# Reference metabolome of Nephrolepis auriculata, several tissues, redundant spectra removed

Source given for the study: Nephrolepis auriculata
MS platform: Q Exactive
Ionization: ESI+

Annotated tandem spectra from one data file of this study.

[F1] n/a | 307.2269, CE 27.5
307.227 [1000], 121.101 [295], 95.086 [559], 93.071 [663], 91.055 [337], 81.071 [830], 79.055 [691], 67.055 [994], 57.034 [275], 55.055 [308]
The ion is C19H31O3+.
Assigned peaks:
  55.055 C4H7+
  57.034 C3H5O+
  67.055 C5H7+
  79.055 C6H7+
  81.071 C6H9+
  91.055 C7H7+
  93.071 C7H9+
  95.086 C7H11+
  121.101 C9H13+ (C10H18O3 lost)
  307.227 C19H31O3+ (precursor)

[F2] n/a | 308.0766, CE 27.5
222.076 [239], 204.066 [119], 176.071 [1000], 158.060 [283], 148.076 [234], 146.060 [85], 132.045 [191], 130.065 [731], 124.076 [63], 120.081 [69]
Likely formula C14H13NO7 ([M+H]+, ion C14H14NO7+).
Assigned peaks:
  120.081 C8H10N+ (C6H4O7 lost)
  124.076 C7H10NO+ (C7H4O6 lost)
  130.065 C9H8N+ (C5H6O7 lost)
  132.045 C8H6NO+ (C6H8O6 lost)
  146.060 C9H8NO+ (C5H6O6 lost)
  148.076 C9H10NO+ (C5H4O6 lost)
  158.060 C10H8NO+ (C4H6O6 lost)
  176.071 C10H10NO2+ (C4H4O5 lost)
  204.066 C11H10NO3+ (C3H4O4 lost)
  222.076 C11H12NO4+ (C3H2O3 lost)

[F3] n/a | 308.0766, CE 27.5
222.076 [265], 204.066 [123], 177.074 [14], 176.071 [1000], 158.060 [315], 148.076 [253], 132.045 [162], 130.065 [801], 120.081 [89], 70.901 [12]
Likely formula C14H13NO7 ([M+H]+, ion C14H14NO7+).
Assigned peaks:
  120.081 C8H10N+ (C6H4O7 lost)
  130.065 C9H8N+ (C5H6O7 lost)
  132.045 C8H6NO+ (C6H8O6 lost)
  148.076 C9H10NO+ (C5H4O6 lost)
  158.060 C10H8NO+ (C4H6O6 lost)
  176.071 C10H10NO2+ (C4H4O5 lost)
  204.066 C11H10NO3+ (C3H4O4 lost)
  222.076 C11H12NO4+ (C3H2O3 lost)

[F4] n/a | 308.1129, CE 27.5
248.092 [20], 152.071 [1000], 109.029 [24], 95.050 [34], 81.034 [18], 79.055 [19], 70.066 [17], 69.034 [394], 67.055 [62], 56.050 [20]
The ion is C15H18NO6+.
Assigned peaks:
  67.055 C5H7+
  69.034 C4H5O+
  152.071 C8H10NO2+ (C7H8O4 lost)

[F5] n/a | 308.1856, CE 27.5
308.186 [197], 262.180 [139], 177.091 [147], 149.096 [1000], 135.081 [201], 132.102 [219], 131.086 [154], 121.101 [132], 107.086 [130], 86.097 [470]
Tentative: C-7-methyl substituted CFA-Ile (C17H25NO4, [M+H]+), CCC(C)C(NC(=O)C1=CC(C)CC2C(=O)CCC12)C(=O)O, or a close isomer.
Assigned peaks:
  86.097 C5H12N+
  107.086 C8H11+
  121.101 C9H13+ (C8H13NO4 lost)
  131.086 C10H11+ (C7H15NO4 lost)
  132.102 C6H14NO2+ (C11H12O2 lost)
  149.096 C10H13O+ (C7H13NO3 lost)
  177.091 C11H13O2+ (C6H13NO2 lost)
  262.180 C16H24NO2+ (CH2O2 lost)
  308.186 C17H26NO4+ (precursor)

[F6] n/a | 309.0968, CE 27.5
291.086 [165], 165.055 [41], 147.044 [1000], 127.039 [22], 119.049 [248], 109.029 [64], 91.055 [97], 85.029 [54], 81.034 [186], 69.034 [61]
The ion is C15H17O7+. Class: Cinnamic acids and derivatives.
Assigned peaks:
  69.034 C4H5O+
  81.034 C5H5O+
  85.029 C4H5O2+
  91.055 C7H7+
  109.029 C6H5O2+
  119.049 C8H7O+ (C7H10O6 lost)
  147.044 C9H7O2+ (C6H10O5 lost)
  165.055 C9H9O3+ (C6H8O4 lost)
  291.086 C15H15O6+ (H2O lost)

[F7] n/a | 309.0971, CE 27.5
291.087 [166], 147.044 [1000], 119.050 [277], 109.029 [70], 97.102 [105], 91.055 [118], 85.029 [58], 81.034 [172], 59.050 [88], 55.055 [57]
The ion is C15H17O7+. Class: Cinnamic acids and derivatives.
Assigned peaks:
  55.055 C4H7+
  59.050 C3H7O+
  81.034 C5H5O+
  85.029 C4H5O2+
  91.055 C7H7+
  97.102 C7H13+
  109.029 C6H5O2+
  119.050 C8H7O+ (C7H10O6 lost)
  147.044 C9H7O2+ (C6H10O5 lost)
  291.087 C15H15O6+ (H2O lost)

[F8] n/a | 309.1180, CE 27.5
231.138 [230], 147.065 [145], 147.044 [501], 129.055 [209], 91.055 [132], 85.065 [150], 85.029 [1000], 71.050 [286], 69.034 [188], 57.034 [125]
The ion is C12H21O9+.
Assigned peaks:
  57.034 C3H5O+
  69.034 C4H5O+
  71.050 C4H7O+
  85.029 C4H5O2+
  85.065 C5H9O+
  91.055 C7H7+
  129.055 C6H9O3+ (C6H12O6 lost)
  147.044 C9H7O2+ (C3H14O7 lost)

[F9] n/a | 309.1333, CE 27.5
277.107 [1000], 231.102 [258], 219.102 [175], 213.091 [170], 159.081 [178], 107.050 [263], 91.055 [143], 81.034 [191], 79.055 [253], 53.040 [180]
Likely formula C16H20O6 ([M+H]+, ion C16H21O6+).
Assigned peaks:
  53.040 C4H5+
  79.055 C6H7+
  81.034 C5H5O+
  91.055 C7H7+
  107.050 C7H7O+
  159.081 C11H11O+ (C5H10O5 lost)
  213.091 C14H13O2+ (C2H8O4 lost)
  219.102 C13H15O3+ (C3H6O3 lost)
  231.102 C14H15O3+ (C2H6O3 lost)
  277.107 C15H17O5+ (CH4O lost)

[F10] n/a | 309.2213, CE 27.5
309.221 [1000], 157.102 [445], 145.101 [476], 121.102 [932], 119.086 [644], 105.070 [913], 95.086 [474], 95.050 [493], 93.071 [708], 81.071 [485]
The ion is C22H29O+.
Assigned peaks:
  81.071 C6H9+
  93.071 C7H9+
  95.050 C6H7O+
  95.086 C7H11+
  105.070 C8H9+
  119.086 C9H11+ (C13H18O lost)
  121.102 C9H13+ (C13H16O lost)
  145.101 C11H13+ (C11H16O lost)
  157.102 C12H13+ (C10H16O lost)
  309.221 C22H29O+ (precursor)

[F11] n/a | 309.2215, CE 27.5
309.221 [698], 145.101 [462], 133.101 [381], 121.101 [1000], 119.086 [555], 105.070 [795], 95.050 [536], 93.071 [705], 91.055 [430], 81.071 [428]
The ion is C22H29O+.
Assigned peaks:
  81.071 C6H9+
  91.055 C7H7+
  93.071 C7H9+
  95.050 C6H7O+
  105.070 C8H9+
  119.086 C9H11+ (C13H18O lost)
  121.101 C9H13+ (C13H16O lost)
  133.101 C10H13+ (C12H16O lost)
  145.101 C11H13+ (C11H16O lost)
  309.221 C22H29O+ (precursor)

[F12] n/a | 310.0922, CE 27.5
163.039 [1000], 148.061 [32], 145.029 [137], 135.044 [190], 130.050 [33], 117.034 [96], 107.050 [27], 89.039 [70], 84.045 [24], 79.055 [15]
The ion is C14H16NO7+.
Assigned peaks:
  89.039 C7H5+
  117.034 C8H5O+ (C6H11NO6 lost)
  135.044 C8H7O2+ (C6H9NO5 lost)
  145.029 C9H5O2+ (C5H11NO5 lost)
  163.039 C9H7O3+ (C5H9NO4 lost)

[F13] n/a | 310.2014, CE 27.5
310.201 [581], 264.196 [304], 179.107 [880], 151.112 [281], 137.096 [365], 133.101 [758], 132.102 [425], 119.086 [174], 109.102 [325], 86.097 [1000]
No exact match. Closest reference: JA-L-Ile, CCC=CCC1C(=O)CCC1CC(=O)NC(C(=O)O)C(C)CC ([M+H]+ 324.2169), shifted by -14.0157 (-CH2). Likely C17H27NO4, observed as [M+H]+. Suggests one CH2 fewer (demethylated form or lower homolog). Treat the relationship as a lead only.
Assigned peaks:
  86.097 C5H12N+
  109.102 C8H13+
  119.086 C9H11+ (C8H17NO4 lost)
  132.102 C6H14NO2+ (C11H14O2 lost)
  133.101 C10H13+ (C7H15NO4 lost)
  137.096 C9H13O+ (C8H15NO3 lost)
  151.112 C10H15O+ (C7H13NO3 lost)
  179.107 C11H15O2+ (C6H13NO2 lost)
  264.196 C16H26NO2+ (CH2O2 lost)
  310.201 C17H28NO4+ (precursor)

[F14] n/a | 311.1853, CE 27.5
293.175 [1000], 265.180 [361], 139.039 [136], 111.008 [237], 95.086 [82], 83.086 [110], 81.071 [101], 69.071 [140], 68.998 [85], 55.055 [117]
Likely formula C17H26O5 ([M+H]+, ion C17H27O5+).
Structure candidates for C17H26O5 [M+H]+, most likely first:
  0.14 O=C(O)CCCCCCCCCCCc1cc(O)cc(=O)o1 (in silico)
  0.86 other
Assigned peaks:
  55.055 C4H7+
  68.998 C3HO2+
  69.071 C5H9+
  81.071 C6H9+
  83.086 C6H11+
  95.086 C7H11+
  111.008 C5H3O3+
  139.039 C7H7O3+ (C10H20O2 lost)
  265.180 C16H25O3+ (CH2O2 lost)
  293.175 C17H25O4+ (H2O lost)

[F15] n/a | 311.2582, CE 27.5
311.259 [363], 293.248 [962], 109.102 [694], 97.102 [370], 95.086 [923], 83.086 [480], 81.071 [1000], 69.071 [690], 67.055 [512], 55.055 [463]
The ion is C19H35O3+.
Assigned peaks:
  55.055 C4H7+
  67.055 C5H7+
  69.071 C5H9+
  81.071 C6H9+
  83.086 C6H11+
  95.086 C7H11+
  97.102 C7H13+
  109.102 C8H13+
  293.248 C19H33O2+ (H2O lost)
  311.259 C19H35O3+ (precursor)

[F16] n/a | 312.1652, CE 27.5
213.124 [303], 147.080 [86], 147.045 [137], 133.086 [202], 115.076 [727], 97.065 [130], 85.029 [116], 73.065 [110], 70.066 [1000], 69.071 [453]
The ion is C12H26NO8+.
Assigned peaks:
  69.071 C5H9+
  73.065 C4H9O+
  85.029 C4H5O2+
  97.065 C6H9O+
  115.076 C6H11O2+ (C6H15NO6 lost)
  133.086 C6H13O3+ (C6H13NO5 lost)
  147.045 C9H7O2+ (C3H19NO6 lost)
  147.080 C10H11O+ (C2H15NO7 lost)

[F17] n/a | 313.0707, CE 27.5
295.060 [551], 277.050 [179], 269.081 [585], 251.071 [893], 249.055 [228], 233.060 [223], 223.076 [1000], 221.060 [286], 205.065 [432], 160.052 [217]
Putatively 4-(3,4-dihydroxyphenyl)-6,7-dihydroxynaphthalene-2-carboxylic acid (C17H12O6, [M+H]+): O=C(O)c1cc(-c2ccc(O)c(O)c2)c2cc(O)c(O)cc2c1. Belongs to Benzenoids / Naphthalenes.
Assigned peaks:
  160.052 C10H8O2+•
  205.065 C15H9O+ (C2H4O5 lost)
  221.060 C15H9O2+ (C2H4O4 lost)
  223.076 C15H11O2+ (C2H2O4 lost)
  233.060 C16H9O2+ (CH4O4 lost)
  249.055 C16H9O3+ (CH2O2 + H2O lost)
  251.071 C16H11O3+ (CH2O3 lost)
  269.081 C16H13O4+ (CO2 lost)
  277.050 C17H9O4+ (2 H2O lost)
  295.060 C17H11O5+ (H2O lost)

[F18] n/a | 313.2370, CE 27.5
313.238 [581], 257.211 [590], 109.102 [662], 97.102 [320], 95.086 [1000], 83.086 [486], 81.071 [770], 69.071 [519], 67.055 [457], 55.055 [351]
The ion is C18H33O4+.
Assigned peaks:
  55.055 C4H7+
  67.055 C5H7+
  69.071 C5H9+
  81.071 C6H9+
  83.086 C6H11+
  95.086 C7H11+
  97.102 C7H13+
  109.102 C8H13+
  257.211 C15H29O3+ (C3H4O lost)
  313.238 C18H33O4+ (precursor)

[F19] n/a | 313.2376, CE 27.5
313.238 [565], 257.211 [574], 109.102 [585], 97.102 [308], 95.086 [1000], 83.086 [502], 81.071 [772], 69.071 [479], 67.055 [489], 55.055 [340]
The ion is C18H33O4+.
Assigned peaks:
  55.055 C4H7+
  67.055 C5H7+
  69.071 C5H9+
  81.071 C6H9+
  83.086 C6H11+
  95.086 C7H11+
  97.102 C7H13+
  109.102 C8H13+
  257.211 C15H29O3+ (C3H4O lost)
  313.238 C18H33O4+ (precursor)

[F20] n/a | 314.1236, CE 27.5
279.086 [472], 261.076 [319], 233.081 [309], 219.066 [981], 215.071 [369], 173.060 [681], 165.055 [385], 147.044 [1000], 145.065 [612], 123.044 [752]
Likely formula C14H16O7 ([M+NH4]+, ion C14H20NO7+).
Assigned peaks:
  123.044 C7H7O2+ (C7H13NO5 lost)
  145.065 C10H9O+ (C4H11NO6 lost)
  147.044 C9H7O2+ (C5H13NO5 lost)
  165.055 C9H9O3+ (C5H11NO4 lost)
  173.060 C11H9O2+ (C3H11NO5 lost)
  215.071 C13H11O3+ (CH9NO4 lost)
  219.066 C12H11O4+ (C2H9NO3 lost)
  233.081 C13H13O4+ (CH7NO3 lost)
  261.076 C14H13O5+ (2 H2O + NH3 lost)
  279.086 C14H15O6+ (H2O + NH3 lost)

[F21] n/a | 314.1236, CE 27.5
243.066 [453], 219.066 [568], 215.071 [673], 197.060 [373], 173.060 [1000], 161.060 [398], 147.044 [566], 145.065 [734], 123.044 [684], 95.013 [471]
Likely formula C14H16O7 ([M+NH4]+, ion C14H20NO7+).
Assigned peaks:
  95.013 C5H3O2+
  123.044 C7H7O2+ (C7H13NO5 lost)
  145.065 C10H9O+ (C4H11NO6 lost)
  147.044 C9H7O2+ (C5H13NO5 lost)
  161.060 C10H9O2+ (C4H11NO5 lost)
  173.060 C11H9O2+ (C3H11NO5 lost)
  197.060 C13H9O2+ (CH11NO5 lost)
  215.071 C13H11O3+ (CH9NO4 lost)
  219.066 C12H11O4+ (C2H9NO3 lost)
  243.066 C14H11O4+ (H9NO3 lost)

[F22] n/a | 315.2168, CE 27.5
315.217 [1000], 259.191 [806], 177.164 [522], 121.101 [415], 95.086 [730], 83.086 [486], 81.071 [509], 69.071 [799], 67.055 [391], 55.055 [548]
The ion is C17H31O5+.
Assigned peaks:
  55.055 C4H7+
  67.055 C5H7+
  69.071 C5H9+
  81.071 C6H9+
  83.086 C6H11+
  95.086 C7H11+
  121.101 C9H13+ (C8H18O5 lost)
  177.164 C13H21+ (C4H10O5 lost)
  259.191 C14H27O4+ (C3H4O lost)
  315.217 C17H31O5+ (precursor)

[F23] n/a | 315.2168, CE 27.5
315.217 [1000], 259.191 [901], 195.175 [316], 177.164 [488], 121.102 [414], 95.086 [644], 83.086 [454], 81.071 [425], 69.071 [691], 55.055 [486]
The ion is C17H31O5+.
Assigned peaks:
  55.055 C4H7+
  69.071 C5H9+
  81.071 C6H9+
  83.086 C6H11+
  95.086 C7H11+
  121.102 C9H13+ (C8H18O5 lost)
  177.164 C13H21+ (C4H10O5 lost)
  195.175 C13H23O+ (C4H8O4 lost)
  259.191 C14H27O4+ (C3H4O lost)
  315.217 C17H31O5+ (precursor)

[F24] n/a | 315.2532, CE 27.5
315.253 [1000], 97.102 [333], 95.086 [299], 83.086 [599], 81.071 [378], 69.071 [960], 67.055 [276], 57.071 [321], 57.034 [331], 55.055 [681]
Likely formula C18H34O4 ([M+H]+, ion C18H35O4+).
Assigned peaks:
  55.055 C4H7+
  57.034 C3H5O+
  57.071 C4H9+
  67.055 C5H7+
  69.071 C5H9+
  81.071 C6H9+
  83.086 C6H11+
  95.086 C7H11+
  97.102 C7H13+
  315.253 C18H35O4+ (precursor)

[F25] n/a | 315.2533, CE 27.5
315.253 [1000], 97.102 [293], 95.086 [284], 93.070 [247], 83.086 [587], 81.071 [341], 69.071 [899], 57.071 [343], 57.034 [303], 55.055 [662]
Likely formula C18H34O4 ([M+H]+, ion C18H35O4+). Class: Glycerolipids.
Assigned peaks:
  55.055 C4H7+
  57.034 C3H5O+
  57.071 C4H9+
  69.071 C5H9+
  81.071 C6H9+
  83.086 C6H11+
  93.070 C7H9+
  95.086 C7H11+
  97.102 C7H13+
  315.253 C18H35O4+ (precursor)

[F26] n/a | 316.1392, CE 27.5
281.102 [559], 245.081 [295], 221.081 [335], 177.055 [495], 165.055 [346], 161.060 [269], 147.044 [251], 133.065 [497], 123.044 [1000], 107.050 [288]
Likely formula C14H18O7 ([M+NH4]+, ion C14H22NO7+).
Assigned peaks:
  107.050 C7H7O+
  123.044 C7H7O2+ (C7H15NO5 lost)
  133.065 C9H9O+ (C5H13NO6 lost)
  147.044 C9H7O2+ (C5H15NO5 lost)
  161.060 C10H9O2+ (C4H13NO5 lost)
  165.055 C9H9O3+ (C5H13NO4 lost)
  221.081 C12H13O4+ (C2H9NO3 lost)
  245.081 C14H13O4+ (H9NO3 lost)
  281.102 C14H17O6+ (H2O + NH3 lost)

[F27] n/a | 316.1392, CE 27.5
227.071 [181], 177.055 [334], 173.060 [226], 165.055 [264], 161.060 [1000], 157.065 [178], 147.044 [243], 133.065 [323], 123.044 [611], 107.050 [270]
Likely formula C14H18O7 ([M+NH4]+, ion C14H22NO7+).
Assigned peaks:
  107.050 C7H7O+
  123.044 C7H7O2+ (C7H15NO5 lost)
  133.065 C9H9O+ (C5H13NO6 lost)
  147.044 C9H7O2+ (C5H15NO5 lost)
  157.065 C11H9O+ (C3H13NO6 lost)
  161.060 C10H9O2+ (C4H13NO5 lost)
  165.055 C9H9O3+ (C5H13NO4 lost)
  173.060 C11H9O2+ (C3H13NO5 lost)
  227.071 C14H11O3+ (H11NO4 lost)

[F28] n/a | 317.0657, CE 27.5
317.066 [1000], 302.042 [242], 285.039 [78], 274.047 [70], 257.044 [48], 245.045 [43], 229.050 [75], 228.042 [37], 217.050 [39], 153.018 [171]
The ion is C16H13O7+.
Assigned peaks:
  153.018 C7H5O4+ (C9H8O3 lost)
  217.050 C12H9O4+ (C4H4O3 lost)
  228.042 C13H8O4+•
  229.050 C13H9O4+ (C3H4O3 lost)
  245.045 C13H9O5+ (C3H4O2 lost)
  257.044 C14H9O5+ (C2H4O2 lost)
  274.047 C14H10O6+•
  285.039 C15H9O6+ (CH4O lost)
  302.042 C15H10O7+•
  317.066 C16H13O7+ (precursor)

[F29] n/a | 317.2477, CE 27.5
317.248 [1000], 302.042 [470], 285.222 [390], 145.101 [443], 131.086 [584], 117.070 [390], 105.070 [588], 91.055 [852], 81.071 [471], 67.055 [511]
The ion is C21H33O2+.
Assigned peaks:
  67.055 C5H7+
  81.071 C6H9+
  91.055 C7H7+
  105.070 C8H9+
  117.070 C9H9+
  131.086 C10H11+ (C11H22O2 lost)
  145.101 C11H13+ (C10H20O2 lost)
  285.222 C20H29O+ (CH4O lost)
  317.248 C21H33O2+ (precursor)

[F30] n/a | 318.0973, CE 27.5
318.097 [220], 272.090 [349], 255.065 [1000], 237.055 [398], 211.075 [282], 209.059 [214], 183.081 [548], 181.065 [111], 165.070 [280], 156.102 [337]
The ion is C16H16NO6+.
Assigned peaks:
  165.070 C13H9+ (C3H7NO6 lost)
  181.065 C13H9O+ (C3H7NO5 lost)
  183.081 C13H11O+ (C3H5NO5 lost)
  209.059 C14H9O2+ (C2H7NO4 lost)
  211.075 C14H11O2+ (C2H5NO4 lost)
  237.055 C15H9O3+ (CH7NO3 lost)
  255.065 C15H11O4+ (CH5NO2 lost)
  318.097 C16H16NO6+ (precursor)
